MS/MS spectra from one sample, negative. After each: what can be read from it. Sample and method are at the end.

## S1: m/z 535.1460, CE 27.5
below 10%	161.025 [C9H5O3-],167.035 [C8H7O4-]
10-50%	59.014 [C2H3O2-],109.030 [C6H5O2-],245.045 [C13H9O5-],281.082 [C17H13O4-],309.077 [C18H13O5-]
above 50% of base peak	175.040 [C10H7O3-],311.093 [C18H15O5-],355.082 [C19H15O7-]
ID: C25H27O13-; most likely C25H28O13 as [M-H]-. No structure assigned. Estimated probability 0.99.

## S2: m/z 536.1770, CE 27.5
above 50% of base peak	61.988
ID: Formula only (level 4): ion C25H30NO12-; adduct uncertain.

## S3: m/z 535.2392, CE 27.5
10-50%	73.029 [C3H5O2-],89.024 [C3H5O3-],99.009 [C4H3O3-],101.024 [C4H5O3-],125.024 [C6H5O3-],149.046,403.197
above 50% of base peak	59.014 [C2H3O2-],71.014 [C3H3O2-],535.239 [precursor]
ID: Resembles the [M+HCOO]- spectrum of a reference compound (CC12CCC(C(OC3OC(COC4OCC(O)(CO)C4O)C(O)C(O)C3O)C1)C(C)(C)O2, m/z 509.2240); the precursor differs by +C2H2. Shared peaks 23, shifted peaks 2. Formula C23H38O11, [M+HCOO]-. Suggests C2H2 more (two carbons and a double bond). The formula is firmer than the structure.

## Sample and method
Study organism: Rostellularia procumbens
Mass spectrometer: Q Exactive
Study: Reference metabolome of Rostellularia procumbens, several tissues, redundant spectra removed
